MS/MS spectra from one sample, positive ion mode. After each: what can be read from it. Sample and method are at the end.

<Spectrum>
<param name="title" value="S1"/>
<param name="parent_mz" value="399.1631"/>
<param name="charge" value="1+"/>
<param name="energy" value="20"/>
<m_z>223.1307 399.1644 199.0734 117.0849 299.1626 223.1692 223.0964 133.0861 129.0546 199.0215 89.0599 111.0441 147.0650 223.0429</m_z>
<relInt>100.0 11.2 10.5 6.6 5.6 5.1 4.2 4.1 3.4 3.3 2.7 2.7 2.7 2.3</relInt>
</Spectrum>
Ion C17H28NaO9+, likely [M+Na]+ of C17H28O9; structure open. Confidence 0.91.
Assigned peaks: 133.0861: C6H13O3+; 223.0964: C12H15O4+ (loss of C5H13NaO5); 223.1307: C11H20NaO3+ (loss of C6H8O6); 223.1692: C14H23O2+ (loss of C3H5NaO7); 399.1644: C17H28NaO9+ precursor

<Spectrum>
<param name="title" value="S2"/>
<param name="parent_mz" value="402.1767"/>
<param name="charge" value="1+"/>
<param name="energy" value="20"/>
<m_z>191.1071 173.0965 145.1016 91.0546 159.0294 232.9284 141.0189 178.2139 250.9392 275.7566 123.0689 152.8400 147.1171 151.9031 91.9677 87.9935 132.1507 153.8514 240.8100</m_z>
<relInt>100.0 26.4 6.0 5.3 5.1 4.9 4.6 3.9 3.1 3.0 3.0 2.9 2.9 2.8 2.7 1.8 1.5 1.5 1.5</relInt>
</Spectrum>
Ion C18H28NO9+, likely [M+NH4]+ of C18H24O9; structure open. Confidence 0.97.
Assigned peaks: 91.0546: C7H7+; 141.0189: C6H5O4+; 145.1016: C11H13+; 159.0294: C6H7O5+; 173.0965: C12H13O+; 191.1071: C12H15O2+

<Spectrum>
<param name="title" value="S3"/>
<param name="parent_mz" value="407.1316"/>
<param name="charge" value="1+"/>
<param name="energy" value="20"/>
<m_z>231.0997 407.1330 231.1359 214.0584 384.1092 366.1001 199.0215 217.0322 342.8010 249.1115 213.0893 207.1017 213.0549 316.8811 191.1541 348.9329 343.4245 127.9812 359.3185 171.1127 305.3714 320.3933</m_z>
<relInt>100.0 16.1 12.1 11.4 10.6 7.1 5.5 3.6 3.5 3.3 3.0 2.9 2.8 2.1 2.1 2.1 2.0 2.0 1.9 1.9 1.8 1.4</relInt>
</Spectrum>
Ion C18H24NaO9+, likely [M+Na]+ of C18H24O9; structure open. Another ion of the same compound would help confirm this. Confidence 0.92.
Assigned peaks: 199.0215: C6H8NaO6+; 231.0997: C12H16NaO3+ (loss of C6H8O6); 231.1359: C13H20NaO2+ (loss of C5H4O7); 407.1330: C18H24NaO9+ precursor

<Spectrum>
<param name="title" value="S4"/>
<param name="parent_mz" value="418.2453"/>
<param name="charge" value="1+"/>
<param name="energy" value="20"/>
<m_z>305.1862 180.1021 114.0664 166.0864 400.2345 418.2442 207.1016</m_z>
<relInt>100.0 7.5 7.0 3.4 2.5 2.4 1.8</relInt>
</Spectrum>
Tentative composition C21H32N5O4+. Confidence 0.74.
Assigned peaks: 114.0664: C4H8N3O+; 180.1021: C10H14NO2+; 305.1862: C17H25N2O3+ (loss of C4H7N3O); 418.2442: C21H32N5O4+ precursor

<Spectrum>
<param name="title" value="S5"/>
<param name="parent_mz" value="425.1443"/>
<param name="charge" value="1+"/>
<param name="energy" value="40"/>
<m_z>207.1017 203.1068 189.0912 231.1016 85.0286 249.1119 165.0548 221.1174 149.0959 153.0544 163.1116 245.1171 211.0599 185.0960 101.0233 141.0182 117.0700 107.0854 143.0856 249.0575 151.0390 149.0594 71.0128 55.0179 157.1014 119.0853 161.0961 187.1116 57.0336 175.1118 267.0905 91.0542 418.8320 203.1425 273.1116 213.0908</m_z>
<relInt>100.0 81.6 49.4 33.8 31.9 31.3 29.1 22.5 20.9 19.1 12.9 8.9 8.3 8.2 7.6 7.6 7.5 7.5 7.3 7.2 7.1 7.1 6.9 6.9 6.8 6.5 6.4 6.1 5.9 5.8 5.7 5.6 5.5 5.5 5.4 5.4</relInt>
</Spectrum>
The ion is C20H25O10+. Confidence 0.98.
Assigned peaks: 55.0179: C3H3O+; 57.0336: C3H5O+; 71.0128: C3H3O2+; 85.0286: C4H5O2+; 91.0542: C7H7+; 101.0233: C4H5O3+; 107.0854: C8H11+; 117.0700: C9H9+; 119.0853: C9H11+; 141.0182: C6H5O4+; 143.0856: C11H11+; 149.0594: C9H9O2+; 149.0959: C10H13O+; 151.0390: C8H7O3+; 153.0544: C8H9O3+; 157.1014: C12H13+; 161.0961: C11H13O+; 163.1116: C11H15O+; 165.0548: C9H9O3+; 175.1118: C12H15O+; 185.0960: C13H13O+; 187.1116: C13H15O+; 189.0912: C12H13O2+; 203.1068: C13H15O2+; 203.1425: C14H19O+; 207.1017: C12H15O3+; 211.0599: C10H11O5+; 213.0908: C14H13O2+; 221.1174: C13H17O3+; 231.1016: C14H15O3+ (loss of C6H10O7); 245.1171: C15H17O3+ (loss of C5H8O7); 249.1119: C14H17O4+ (loss of C6H8O6); 273.1116: C16H17O4+ (loss of C4H8O6)

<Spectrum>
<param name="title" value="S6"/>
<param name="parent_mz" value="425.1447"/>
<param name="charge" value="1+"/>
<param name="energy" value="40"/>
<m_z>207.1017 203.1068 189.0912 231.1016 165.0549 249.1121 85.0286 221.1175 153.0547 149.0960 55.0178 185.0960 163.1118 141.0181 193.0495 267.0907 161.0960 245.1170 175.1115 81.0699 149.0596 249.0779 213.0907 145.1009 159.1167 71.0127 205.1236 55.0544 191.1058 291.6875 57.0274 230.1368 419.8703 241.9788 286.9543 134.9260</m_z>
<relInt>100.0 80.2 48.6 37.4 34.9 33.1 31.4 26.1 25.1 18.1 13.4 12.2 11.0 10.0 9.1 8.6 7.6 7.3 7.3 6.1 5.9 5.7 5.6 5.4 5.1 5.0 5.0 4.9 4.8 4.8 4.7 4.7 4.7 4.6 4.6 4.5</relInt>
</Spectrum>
The ion is C20H25O10+. Confidence 0.98.
Assigned peaks: 55.0178: C3H3O+; 55.0544: C4H7+; 71.0127: C3H3O2+; 81.0699: C6H9+; 85.0286: C4H5O2+; 141.0181: C6H5O4+; 145.1009: C11H13+; 149.0596: C9H9O2+; 149.0960: C10H13O+; 153.0547: C8H9O3+; 159.1167: C12H15+; 161.0960: C11H13O+; 163.1118: C11H15O+; 165.0549: C9H9O3+; 175.1115: C12H15O+; 185.0960: C13H13O+; 189.0912: C12H13O2+; 193.0495: C10H9O4+; 203.1068: C13H15O2+; 205.1236: C13H17O2+; 207.1017: C12H15O3+; 213.0907: C14H13O2+; 221.1175: C13H17O3+; 231.1016: C14H15O3+ (loss of C6H10O7); 245.1170: C15H17O3+ (loss of C5H8O7); 249.1121: C14H17O4+ (loss of C6H8O6)

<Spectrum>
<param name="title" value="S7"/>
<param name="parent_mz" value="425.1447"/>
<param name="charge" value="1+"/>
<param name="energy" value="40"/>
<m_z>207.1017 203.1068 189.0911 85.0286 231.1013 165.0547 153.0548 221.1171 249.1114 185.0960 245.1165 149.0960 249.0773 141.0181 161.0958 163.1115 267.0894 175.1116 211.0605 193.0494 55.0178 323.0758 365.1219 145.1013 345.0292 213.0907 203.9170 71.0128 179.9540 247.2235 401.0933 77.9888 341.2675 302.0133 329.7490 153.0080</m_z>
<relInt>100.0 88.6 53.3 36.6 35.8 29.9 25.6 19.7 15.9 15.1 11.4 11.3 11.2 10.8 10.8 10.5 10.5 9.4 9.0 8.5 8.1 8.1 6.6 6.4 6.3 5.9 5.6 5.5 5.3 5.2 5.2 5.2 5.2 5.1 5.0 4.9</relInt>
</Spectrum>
The ion is C20H25O10+. Confidence 0.98.
Assigned peaks: 55.0178: C3H3O+; 71.0128: C3H3O2+; 85.0286: C4H5O2+; 141.0181: C6H5O4+; 145.1013: C11H13+; 149.0960: C10H13O+; 153.0548: C8H9O3+; 161.0958: C11H13O+; 163.1115: C11H15O+; 165.0547: C9H9O3+; 175.1116: C12H15O+; 185.0960: C13H13O+; 189.0911: C12H13O2+; 193.0494: C10H9O4+; 203.1068: C13H15O2+; 207.1017: C12H15O3+; 211.0605: C10H11O5+; 213.0907: C14H13O2+; 221.1171: C13H17O3+; 231.1013: C14H15O3+ (loss of C6H10O7); 323.0758: C15H15O8+ (loss of C5H10O2)

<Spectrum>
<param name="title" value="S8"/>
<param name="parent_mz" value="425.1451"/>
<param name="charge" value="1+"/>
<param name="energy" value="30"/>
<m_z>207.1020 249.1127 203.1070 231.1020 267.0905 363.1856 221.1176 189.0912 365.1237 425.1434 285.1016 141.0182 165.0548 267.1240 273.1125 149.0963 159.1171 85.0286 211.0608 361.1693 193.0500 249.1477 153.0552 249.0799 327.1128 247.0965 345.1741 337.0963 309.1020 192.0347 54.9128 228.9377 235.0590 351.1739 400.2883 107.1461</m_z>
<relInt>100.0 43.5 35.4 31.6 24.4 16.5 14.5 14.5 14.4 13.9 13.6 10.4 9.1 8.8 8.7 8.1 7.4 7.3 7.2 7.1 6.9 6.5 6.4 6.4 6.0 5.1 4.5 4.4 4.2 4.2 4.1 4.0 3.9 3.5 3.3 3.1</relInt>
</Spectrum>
The ion is C20H25O10+. Confidence 0.98.
Assigned peaks: 85.0286: C4H5O2+; 141.0182: C6H5O4+; 149.0963: C10H13O+; 153.0552: C8H9O3+; 159.1171: C12H15+; 165.0548: C9H9O3+; 189.0912: C12H13O2+; 193.0500: C10H9O4+; 203.1070: C13H15O2+; 207.1020: C12H15O3+; 211.0608: C10H11O5+; 221.1176: C13H17O3+; 231.1020: C14H15O3+ (loss of C6H10O7); 247.0965: C14H15O4+ (loss of C6H10O6); 249.1127: C14H17O4+ (loss of C6H8O6); 267.1240: C14H19O5+ (loss of C6H6O5); 273.1125: C16H17O4+ (loss of C4H8O6); 365.1237: C18H21O8+ (loss of C2H4O2); 425.1434: C20H25O10+ precursor

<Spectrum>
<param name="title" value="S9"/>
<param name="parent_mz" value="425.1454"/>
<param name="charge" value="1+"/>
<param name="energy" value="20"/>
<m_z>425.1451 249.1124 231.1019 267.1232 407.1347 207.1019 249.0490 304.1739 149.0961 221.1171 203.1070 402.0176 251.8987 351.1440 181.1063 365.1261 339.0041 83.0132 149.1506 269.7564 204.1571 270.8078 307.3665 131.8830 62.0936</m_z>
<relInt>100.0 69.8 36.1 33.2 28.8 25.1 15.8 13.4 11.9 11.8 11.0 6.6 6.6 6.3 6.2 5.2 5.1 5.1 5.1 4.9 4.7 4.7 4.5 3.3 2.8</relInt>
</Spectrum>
The ion is C20H25O10+. Confidence 1.00.
Assigned peaks: 83.0132: C4H3O2+; 149.0961: C10H13O+; 203.1070: C13H15O2+; 207.1019: C12H15O3+; 221.1171: C13H17O3+; 231.1019: C14H15O3+ (loss of C6H10O7); 249.1124: C14H17O4+ (loss of C6H8O6); 267.1232: C14H19O5+ (loss of C6H6O5); 351.1440: C18H23O7+ (loss of C2H2O3); 407.1347: C20H23O9+ (loss of H2O); 425.1451: C20H25O10+ precursor

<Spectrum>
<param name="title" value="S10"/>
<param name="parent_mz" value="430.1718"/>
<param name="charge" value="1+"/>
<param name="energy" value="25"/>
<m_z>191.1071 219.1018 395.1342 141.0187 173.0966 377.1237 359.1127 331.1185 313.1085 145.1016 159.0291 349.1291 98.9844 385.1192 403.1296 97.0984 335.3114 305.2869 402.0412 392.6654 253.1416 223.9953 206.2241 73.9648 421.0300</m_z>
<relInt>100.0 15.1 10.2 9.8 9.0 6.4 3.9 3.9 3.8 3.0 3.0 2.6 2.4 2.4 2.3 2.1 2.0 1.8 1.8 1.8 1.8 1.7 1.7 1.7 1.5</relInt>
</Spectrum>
Ion C19H28NO10+, likely [M+NH4]+ of C19H24O10; structure open. Confidence 0.96.
Assigned peaks: 141.0187: C6H5O4+; 173.0966: C12H13O+; 191.1071: C12H15O2+; 219.1018: C13H15O3+; 377.1237: C19H21O8+ (loss of 2 H2O + NH3); 395.1342: C19H23O9+ (loss of H2O + NH3)
Structure candidates for C19H24O10 [M+NH4]+, most likely first: 16% CC(Cc1ccc(C(C)C(=O)OC2OC(C(=O)O)C(O)C(O)C2O)cc1)C(=O)O; 84% something else

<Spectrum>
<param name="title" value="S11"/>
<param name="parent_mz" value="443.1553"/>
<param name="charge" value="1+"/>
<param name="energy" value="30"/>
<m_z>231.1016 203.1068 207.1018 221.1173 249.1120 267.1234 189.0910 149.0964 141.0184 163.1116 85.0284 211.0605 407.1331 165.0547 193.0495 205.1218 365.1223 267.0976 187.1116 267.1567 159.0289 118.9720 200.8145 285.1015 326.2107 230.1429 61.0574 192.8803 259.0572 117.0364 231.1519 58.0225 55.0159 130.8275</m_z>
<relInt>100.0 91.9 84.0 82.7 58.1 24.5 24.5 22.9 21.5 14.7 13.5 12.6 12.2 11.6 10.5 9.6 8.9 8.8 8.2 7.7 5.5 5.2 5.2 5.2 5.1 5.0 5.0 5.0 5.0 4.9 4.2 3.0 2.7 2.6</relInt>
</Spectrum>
Ion C20H27O11+, likely [M+H]+ of C20H26O11; structure open. Confidence 0.85.
Assigned peaks: 85.0284: C4H5O2+; 141.0184: C6H5O4+; 149.0964: C10H13O+; 159.0289: C6H7O5+; 163.1116: C11H15O+; 165.0547: C9H9O3+; 187.1116: C13H15O+; 189.0910: C12H13O2+; 193.0495: C10H9O4+; 203.1068: C13H15O2+; 205.1218: C13H17O2+; 207.1018: C12H15O3+; 211.0605: C10H11O5+; 221.1173: C13H17O3+; 231.1016: C14H15O3+; 249.1120: C14H17O4+ (loss of C6H10O7); 267.1234: C14H19O5+ (loss of C6H8O6); 407.1331: C20H23O9+ (loss of 2 H2O)

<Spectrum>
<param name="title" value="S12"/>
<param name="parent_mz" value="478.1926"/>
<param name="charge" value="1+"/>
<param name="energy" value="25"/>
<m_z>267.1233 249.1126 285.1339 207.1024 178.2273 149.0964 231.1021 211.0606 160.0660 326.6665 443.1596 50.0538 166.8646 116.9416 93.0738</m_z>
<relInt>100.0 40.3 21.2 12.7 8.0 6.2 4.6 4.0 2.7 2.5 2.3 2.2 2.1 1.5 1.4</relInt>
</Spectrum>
Ion C20H32NO12+, likely [M+NH4]+ of C20H28O12; structure open. Confidence 0.95.
Assigned peaks: 149.0964: C10H13O+; 207.1024: C12H15O3+; 211.0606: C10H11O5+; 231.1021: C14H15O3+; 249.1126: C14H17O4+; 267.1233: C14H19O5+; 285.1339: C14H21O6+ (loss of C6H11NO6)

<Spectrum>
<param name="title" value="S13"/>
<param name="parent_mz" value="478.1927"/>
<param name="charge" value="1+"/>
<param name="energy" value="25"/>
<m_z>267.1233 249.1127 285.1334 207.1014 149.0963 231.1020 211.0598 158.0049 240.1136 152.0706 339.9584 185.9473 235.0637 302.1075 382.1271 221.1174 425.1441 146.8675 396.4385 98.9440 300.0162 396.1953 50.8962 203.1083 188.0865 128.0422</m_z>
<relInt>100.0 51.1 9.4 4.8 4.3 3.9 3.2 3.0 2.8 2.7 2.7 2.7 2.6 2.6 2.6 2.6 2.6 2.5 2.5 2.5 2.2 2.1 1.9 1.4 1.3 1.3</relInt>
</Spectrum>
Ion C20H32NO12+, likely [M+NH4]+ of C20H28O12; structure open. Confidence 0.94.
Assigned peaks: 149.0963: C10H13O+; 207.1014: C12H15O3+; 249.1127: C14H17O4+; 267.1233: C14H19O5+; 285.1334: C14H21O6+ (loss of C6H11NO6)

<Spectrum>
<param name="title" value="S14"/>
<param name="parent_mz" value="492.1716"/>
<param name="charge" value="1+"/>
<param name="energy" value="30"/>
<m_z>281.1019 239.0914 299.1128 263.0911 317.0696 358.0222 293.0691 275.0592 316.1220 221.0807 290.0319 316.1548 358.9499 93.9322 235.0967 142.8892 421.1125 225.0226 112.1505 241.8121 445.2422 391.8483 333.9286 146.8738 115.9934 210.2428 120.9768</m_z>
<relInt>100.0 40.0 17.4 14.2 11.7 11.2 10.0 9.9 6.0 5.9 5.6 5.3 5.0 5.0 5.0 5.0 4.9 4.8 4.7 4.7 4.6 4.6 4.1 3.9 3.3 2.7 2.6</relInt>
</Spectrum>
Ion C20H30NO13+, likely [M+NH4]+ of C20H26O13; structure open. Confidence 0.94.
Assigned peaks: 221.0807: C12H13O4+; 235.0967: C13H15O4+; 239.0914: C12H15O5+; 263.0911: C14H15O5+; 281.1019: C14H17O6+; 299.1128: C14H19O7+ (loss of C6H11NO6); 316.1548: C18H22NO4+ (loss of C2H8O9); 421.1125: C20H21O10+ (loss of H9NO3)

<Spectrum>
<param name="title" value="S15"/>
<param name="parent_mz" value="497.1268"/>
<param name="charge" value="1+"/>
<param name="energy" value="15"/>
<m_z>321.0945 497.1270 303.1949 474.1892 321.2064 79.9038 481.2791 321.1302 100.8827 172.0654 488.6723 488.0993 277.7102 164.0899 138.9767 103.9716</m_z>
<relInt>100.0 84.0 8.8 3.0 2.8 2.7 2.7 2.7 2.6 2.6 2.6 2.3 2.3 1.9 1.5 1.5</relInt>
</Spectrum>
Ion C20H26NaO13+, likely [M+Na]+ of C20H26O13; structure open. Another ion of the same compound would help confirm this. Confidence 0.91.
Assigned peaks: 321.0945: C14H18NaO7+ (loss of C6H8O6); 497.1270: C20H26NaO13+ precursor

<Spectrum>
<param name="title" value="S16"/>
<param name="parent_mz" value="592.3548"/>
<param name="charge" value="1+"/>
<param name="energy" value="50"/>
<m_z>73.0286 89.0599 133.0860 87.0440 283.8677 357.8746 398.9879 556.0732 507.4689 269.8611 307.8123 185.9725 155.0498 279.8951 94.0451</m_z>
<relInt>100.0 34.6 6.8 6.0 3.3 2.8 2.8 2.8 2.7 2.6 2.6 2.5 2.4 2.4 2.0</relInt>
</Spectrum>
Ion C25H54NO14+, likely [M+NH4]+ of C25H50O14; structure open. Confidence 0.94.
Assigned peaks: 73.0286: C3H5O2+; 87.0440: C4H7O2+; 89.0599: C4H9O2+; 133.0860: C6H13O3+
Structure candidates for C25H50O14 [M+NH4]+, most likely first: 19% O=COCCOCCOCCOCCOCCOCCOCCOCCOCCOCCOCCOCCO (in silico); 5% COC(=O)COCCOCCOCCOCCOCCOCCOCCOCCOCCOCCOCCO; 4% O=C(O)CCOCCOCCOCCOCCOCCOCCOCCOCCOCCOCCOCCO; 72% something else

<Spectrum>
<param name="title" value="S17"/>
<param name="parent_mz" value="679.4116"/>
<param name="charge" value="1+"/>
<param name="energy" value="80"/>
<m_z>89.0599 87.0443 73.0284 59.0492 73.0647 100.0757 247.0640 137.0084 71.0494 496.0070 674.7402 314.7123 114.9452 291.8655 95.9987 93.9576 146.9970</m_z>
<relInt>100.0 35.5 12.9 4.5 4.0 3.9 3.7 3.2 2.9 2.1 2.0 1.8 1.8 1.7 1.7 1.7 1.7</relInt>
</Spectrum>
C30H62O16, seen as [M+H]+; assigned to HO-PEG15-OH, OCCOCCOCCOCCOCCOCCOCCOCCOCCOCCOCCOCCOCCOCCOCCO. Confidence 0.98.
Assigned peaks: 59.0492: C3H7O+; 73.0284: C3H5O2+; 87.0443: C4H7O2+; 89.0599: C4H9O2+
Structure candidates for C30H62O16 [M+H]+, most likely first: 98% HO-PEG15-OH, OCCOCCOCCOCCOCCOCCOCCOCCOCCOCCOCCOCCOCCOCCOCCO; 2% something else

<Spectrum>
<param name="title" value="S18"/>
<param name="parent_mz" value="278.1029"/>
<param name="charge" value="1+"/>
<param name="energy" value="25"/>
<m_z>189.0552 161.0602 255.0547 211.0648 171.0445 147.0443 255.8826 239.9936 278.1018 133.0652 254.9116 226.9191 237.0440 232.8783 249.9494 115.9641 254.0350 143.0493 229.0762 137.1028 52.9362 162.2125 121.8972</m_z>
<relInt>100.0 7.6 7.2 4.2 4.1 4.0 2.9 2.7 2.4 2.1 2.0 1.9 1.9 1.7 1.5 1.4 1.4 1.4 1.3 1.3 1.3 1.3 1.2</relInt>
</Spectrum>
The ion is C14H16NO5+. Confidence 0.95.
Assigned peaks: 161.0602: C10H9O2+ (loss of C4H7NO3); 171.0445: C11H7O2+ (loss of C3H9NO3); 189.0552: C11H9O3+ (loss of C3H7NO2); 278.1018: C14H16NO5+ precursor

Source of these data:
Source given for the study: Homo sapiens
Study: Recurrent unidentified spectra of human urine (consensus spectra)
